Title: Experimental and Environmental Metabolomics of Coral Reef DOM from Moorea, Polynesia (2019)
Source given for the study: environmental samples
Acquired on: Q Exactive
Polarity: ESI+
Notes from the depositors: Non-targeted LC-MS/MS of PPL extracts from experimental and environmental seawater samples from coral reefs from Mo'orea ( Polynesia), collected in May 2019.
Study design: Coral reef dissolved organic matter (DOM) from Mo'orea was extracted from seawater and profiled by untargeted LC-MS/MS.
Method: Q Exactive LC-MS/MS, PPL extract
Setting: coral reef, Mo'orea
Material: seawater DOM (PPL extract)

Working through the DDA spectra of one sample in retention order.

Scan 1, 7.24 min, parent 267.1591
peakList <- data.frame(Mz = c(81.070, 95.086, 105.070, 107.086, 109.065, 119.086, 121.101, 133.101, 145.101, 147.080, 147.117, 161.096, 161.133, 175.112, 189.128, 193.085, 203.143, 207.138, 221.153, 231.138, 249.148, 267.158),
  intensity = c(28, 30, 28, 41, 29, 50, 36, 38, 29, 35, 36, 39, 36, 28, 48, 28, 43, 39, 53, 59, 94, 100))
Peaks explained: 249.148 C15H21O3+, 231.138 C15H19O2+, 221.153 C14H21O2+, 203.143 C14H19O+, 189.128 C13H17O+, 119.086 C9H11+. The ion is C15H23O4+. Class: Prenol lipids. (p = 1.00)

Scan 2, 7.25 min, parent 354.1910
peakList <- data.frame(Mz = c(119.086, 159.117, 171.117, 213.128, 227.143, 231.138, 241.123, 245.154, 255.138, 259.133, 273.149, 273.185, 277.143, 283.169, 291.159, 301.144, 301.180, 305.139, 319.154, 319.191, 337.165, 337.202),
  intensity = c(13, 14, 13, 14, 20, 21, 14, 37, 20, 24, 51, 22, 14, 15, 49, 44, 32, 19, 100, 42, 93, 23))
C18H28NO6+; most likely C18H24O6 as [M+NH4]+. No structure assigned. (p = 0.97)

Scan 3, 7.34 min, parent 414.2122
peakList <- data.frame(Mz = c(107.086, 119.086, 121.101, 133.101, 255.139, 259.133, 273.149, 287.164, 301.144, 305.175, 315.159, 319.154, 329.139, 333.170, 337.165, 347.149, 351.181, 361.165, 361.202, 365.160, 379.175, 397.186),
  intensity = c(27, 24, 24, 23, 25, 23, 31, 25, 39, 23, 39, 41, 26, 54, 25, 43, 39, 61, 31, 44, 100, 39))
Fragment formulas: 379.175 C20H27O7+, 361.165 C20H25O6+. C20H32NO8+; most likely C20H28O8 as [M+NH4]+. No structure assigned. (p = 0.97)

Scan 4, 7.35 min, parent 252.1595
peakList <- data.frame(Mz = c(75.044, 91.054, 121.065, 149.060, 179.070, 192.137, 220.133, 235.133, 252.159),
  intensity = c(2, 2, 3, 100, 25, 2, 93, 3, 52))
Fragment formulas: 220.133 C13H18NO2+, 179.070 C10H11O3+, 149.060 C9H9O2+. C14H22NO3+; most likely C14H21NO3 as [M+H]+. No structure assigned. Class: Benzene and substituted derivatives. (p = 1.00).
Candidates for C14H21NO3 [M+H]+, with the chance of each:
  CCN(CC)C(=O)c1cccc(C(OC)OC)c1 (in silico) (0.14)
  N,N-diethyl-4-methoxy-3-(methoxymethyl)benzamide, CCN(CC)C(=O)c1ccc(OC)c(COC)c1 (0.04)
  something else (0.82)

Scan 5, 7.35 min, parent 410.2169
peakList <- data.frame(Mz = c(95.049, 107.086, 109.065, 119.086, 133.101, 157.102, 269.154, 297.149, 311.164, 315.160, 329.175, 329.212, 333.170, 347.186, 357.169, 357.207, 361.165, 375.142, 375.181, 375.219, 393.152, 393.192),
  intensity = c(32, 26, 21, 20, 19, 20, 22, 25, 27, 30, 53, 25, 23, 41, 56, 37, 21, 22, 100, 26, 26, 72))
Peaks explained: 393.192 C21H29O7+, 375.181 C21H27O6+. C21H32NO7+; most likely C21H28O7 as [M+NH4]+. No structure assigned. (p = 1.00)

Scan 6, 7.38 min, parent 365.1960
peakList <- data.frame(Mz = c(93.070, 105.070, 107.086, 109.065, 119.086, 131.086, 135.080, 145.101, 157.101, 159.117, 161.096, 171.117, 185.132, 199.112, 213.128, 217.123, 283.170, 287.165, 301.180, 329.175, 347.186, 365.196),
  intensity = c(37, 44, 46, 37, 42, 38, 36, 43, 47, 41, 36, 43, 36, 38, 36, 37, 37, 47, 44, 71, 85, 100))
Peaks explained: 347.186 C20H27O5+, 329.175 C20H25O4+. The ion is C20H29O6+. (p = 1.00)

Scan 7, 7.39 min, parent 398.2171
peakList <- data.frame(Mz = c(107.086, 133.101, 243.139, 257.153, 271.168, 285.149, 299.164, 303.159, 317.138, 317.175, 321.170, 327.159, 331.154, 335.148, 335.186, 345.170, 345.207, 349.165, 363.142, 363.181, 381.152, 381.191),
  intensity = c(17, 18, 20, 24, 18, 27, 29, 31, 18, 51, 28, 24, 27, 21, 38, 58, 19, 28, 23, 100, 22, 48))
Peaks explained: 381.191 C20H29O7+, 363.181 C20H27O6+, 345.170 C20H25O5+, 317.175 C19H25O4+. C20H32NO7+; most likely C20H28O7 as [M+NH4]+. No structure assigned. (p = 0.95)

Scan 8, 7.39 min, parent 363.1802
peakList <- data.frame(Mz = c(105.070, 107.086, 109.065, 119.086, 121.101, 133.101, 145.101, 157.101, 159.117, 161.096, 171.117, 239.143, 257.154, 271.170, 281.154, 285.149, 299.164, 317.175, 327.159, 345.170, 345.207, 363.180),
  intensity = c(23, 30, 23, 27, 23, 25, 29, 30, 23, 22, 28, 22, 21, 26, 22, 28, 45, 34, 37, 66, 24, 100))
Peaks explained: 345.170 C20H25O5+, 327.159 C20H23O4+, 317.175 C19H25O4+, 299.164 C19H23O3+, 157.101 C12H13+, 107.086 C8H11+. The ion is C20H27O6+. (p = 1.00)

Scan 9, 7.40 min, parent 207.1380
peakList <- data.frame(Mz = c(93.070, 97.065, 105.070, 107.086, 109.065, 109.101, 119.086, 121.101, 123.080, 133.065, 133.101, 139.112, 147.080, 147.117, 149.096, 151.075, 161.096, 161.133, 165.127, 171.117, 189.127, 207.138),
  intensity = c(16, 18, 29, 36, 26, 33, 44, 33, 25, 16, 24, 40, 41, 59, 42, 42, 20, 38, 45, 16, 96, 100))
Fragment formulas: 189.127 C13H17O+, 165.127 C11H17O+, 147.117 C11H15+. The ion is C13H19O2+. (p = 1.00)

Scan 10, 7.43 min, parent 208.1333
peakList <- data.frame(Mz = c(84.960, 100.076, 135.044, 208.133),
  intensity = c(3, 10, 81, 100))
Fragments: 135.044 C8H7O2+, 100.076 C5H10NO+. The ion is C12H18NO2+. Class: Benzene and substituted derivatives. (p = 1.00)

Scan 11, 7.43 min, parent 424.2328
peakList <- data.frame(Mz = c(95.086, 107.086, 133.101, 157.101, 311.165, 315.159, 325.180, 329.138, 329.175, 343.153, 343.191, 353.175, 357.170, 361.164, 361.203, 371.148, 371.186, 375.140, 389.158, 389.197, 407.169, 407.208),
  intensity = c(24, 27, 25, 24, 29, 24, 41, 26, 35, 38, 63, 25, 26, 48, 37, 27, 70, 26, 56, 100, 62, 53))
Peaks explained: 389.197 C22H29O6+, 371.186 C22H27O5+. C22H34NO7+; most likely C22H30O7 as [M+NH4]+. No structure assigned. (p = 0.99)

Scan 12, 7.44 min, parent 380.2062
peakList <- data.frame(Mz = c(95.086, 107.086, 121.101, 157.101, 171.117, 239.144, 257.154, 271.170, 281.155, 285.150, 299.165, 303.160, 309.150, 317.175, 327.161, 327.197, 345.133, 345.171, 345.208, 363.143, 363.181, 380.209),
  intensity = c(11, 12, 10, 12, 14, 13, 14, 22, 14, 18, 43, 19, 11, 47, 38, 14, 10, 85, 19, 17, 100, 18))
Fragments: 363.181 C20H27O6+, 317.175 C19H25O4+, 299.165 C19H23O3+. C20H30NO6+; most likely C20H26O6 as [M+NH4]+. No structure assigned. (p = 0.98)

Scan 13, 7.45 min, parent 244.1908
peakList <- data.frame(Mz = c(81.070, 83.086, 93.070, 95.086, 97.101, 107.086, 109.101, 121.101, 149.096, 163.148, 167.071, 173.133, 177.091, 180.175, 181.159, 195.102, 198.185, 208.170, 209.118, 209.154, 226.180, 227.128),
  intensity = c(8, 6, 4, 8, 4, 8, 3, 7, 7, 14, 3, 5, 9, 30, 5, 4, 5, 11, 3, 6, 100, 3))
Fragment formulas: 226.180 C13H24NO2+, 180.175 C12H22N+, 163.148 C12H19+. C13H26NO3+; most likely C13H25NO3 as [M+H]+. No structure assigned. Class: Fatty Acyls. (p = 0.96).
Candidates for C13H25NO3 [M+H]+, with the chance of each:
  13-amino-13-oxotridecanoic acid, NC(=O)CCCCCCCCCCCC(=O)O (in silico) (0.21)
  something else (0.79)

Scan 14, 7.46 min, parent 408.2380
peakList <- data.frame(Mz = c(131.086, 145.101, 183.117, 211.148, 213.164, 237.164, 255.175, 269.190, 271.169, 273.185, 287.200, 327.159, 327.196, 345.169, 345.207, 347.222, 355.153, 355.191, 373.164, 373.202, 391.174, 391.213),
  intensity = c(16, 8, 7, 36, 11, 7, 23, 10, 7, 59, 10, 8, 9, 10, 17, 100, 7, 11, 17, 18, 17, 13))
Assigned ions: 373.202 C22H29O5+, 347.222 C21H31O4+, 345.207 C21H29O4+, 273.185 C18H25O2+, 255.175 C18H23O+, 211.148 C16H19+. C22H34NO6+; most likely C22H30O6 as [M+NH4]+. No structure assigned. (p = 0.98)

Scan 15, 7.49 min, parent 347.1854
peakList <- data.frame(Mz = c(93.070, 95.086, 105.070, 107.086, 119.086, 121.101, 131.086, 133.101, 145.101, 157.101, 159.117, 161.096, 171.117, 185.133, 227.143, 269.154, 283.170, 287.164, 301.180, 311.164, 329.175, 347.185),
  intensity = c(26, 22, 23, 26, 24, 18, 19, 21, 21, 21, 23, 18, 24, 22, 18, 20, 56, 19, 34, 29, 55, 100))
The ion is C20H27O5+. (p = 1.00)

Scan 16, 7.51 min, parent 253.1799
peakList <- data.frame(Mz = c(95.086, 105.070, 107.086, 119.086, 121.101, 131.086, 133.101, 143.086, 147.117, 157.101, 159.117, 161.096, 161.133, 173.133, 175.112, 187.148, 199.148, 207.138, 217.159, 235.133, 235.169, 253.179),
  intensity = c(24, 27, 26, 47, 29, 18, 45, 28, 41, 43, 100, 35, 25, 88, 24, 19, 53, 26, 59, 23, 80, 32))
Assigned ions: 235.169 C15H23O2+, 173.133 C13H17+, 159.117 C12H15+. C15H25O3+; most likely C15H24O3 as [M+H]+. No structure assigned. (p = 0.84)

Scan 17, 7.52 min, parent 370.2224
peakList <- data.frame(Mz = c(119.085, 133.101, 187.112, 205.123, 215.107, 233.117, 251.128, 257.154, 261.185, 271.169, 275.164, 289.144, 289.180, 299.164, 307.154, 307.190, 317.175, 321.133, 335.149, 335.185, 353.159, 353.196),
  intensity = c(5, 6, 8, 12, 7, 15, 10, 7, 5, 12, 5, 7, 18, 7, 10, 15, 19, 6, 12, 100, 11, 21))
Fragment formulas: 353.196 C19H29O6+, 335.185 C19H27O5+, 317.175 C19H25O4+. C19H32NO6+; most likely C19H28O6 as [M+NH4]+. No structure assigned. (p = 0.96)

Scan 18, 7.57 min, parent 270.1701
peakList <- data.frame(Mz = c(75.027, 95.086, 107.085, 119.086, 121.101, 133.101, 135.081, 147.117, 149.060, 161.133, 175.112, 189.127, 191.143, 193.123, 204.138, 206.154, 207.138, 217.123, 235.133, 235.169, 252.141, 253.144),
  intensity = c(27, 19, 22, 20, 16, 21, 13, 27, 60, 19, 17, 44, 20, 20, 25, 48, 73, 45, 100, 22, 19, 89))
Main product ions: 253.144 C14H21O4+, 235.133 C14H19O3+, 217.123 C14H17O2+, 207.138 C13H19O2+, 206.154 C13H20NO+, 189.127 C13H17O+. The ion is C14H24NO4+. (p = 1.00)

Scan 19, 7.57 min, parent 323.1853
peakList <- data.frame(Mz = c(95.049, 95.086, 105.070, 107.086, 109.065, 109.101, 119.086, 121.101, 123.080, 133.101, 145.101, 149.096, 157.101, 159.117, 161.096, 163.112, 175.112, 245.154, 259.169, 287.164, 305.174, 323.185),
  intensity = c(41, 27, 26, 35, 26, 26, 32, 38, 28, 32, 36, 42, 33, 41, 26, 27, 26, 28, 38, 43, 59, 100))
Main product ions: 305.174 C18H25O4+, 287.164 C18H23O3+, 159.117 C12H15+, 149.096 C10H13O+. The ion is C18H27O5+. (p = 1.00)

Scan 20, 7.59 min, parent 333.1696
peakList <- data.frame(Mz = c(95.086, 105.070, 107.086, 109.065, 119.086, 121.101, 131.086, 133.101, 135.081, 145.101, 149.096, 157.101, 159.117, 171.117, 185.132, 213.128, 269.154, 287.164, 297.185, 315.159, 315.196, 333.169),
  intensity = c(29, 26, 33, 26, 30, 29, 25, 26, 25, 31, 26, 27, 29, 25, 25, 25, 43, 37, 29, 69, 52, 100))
Fragment formulas: 315.159 C19H23O4+, 269.154 C18H21O2+. The ion is C19H25O5+. (p = 1.00)

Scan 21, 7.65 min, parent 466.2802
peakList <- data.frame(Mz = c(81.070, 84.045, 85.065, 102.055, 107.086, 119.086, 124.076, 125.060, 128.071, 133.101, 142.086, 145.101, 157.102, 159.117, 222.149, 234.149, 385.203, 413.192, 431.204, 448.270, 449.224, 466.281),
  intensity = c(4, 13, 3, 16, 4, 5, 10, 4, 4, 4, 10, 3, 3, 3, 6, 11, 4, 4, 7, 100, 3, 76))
Fragment formulas: 448.270 C25H38NO6+, 234.149 C14H20NO2+, 102.055 C4H8NO2+, 84.045 C4H6NO+. The ion is C25H40NO7+. (p = 1.00)

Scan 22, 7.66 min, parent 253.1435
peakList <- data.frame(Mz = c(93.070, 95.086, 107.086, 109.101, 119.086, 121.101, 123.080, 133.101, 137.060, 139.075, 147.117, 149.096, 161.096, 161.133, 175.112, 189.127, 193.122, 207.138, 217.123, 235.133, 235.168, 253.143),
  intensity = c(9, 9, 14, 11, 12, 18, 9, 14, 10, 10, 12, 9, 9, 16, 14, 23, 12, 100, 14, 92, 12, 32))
Main product ions: 235.133 C14H19O3+, 207.138 C13H19O2+, 189.127 C13H17O+. The ion is C14H21O4+. (p = 1.00)

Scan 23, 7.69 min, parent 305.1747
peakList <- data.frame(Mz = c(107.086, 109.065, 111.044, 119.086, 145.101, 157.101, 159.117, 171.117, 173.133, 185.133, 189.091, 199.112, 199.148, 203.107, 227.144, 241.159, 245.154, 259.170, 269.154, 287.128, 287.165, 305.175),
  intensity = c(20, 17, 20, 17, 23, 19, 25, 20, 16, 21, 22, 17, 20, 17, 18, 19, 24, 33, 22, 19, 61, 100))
Fragments: 287.165 C18H23O3+, 259.170 C17H23O2+, 159.117 C12H15+. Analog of parthenolide (C=C1C(=O)OC2C1CCC(C)=CCCC1(C)OC21); mass difference +56.0262, +C3H4O. (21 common, 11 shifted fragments) Ion C18H25O4+, neutral C18H24O4. Treat the relationship as a lead only.

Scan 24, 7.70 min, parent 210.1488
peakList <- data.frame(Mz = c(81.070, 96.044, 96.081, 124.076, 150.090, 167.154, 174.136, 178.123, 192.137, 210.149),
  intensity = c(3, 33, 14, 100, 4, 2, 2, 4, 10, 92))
Main product ions: 124.076 C7H10NO+, 96.081 C6H10N+, 96.044 C5H6NO+. The ion is C12H20NO2+. (p = 0.99)

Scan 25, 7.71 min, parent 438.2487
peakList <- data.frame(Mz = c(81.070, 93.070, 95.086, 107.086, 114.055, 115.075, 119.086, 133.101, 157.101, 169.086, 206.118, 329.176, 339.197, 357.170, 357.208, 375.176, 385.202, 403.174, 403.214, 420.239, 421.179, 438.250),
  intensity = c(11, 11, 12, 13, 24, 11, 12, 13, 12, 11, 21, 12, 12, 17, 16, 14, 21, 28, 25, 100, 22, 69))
The ion is C23H36NO7+. (p = 0.96)
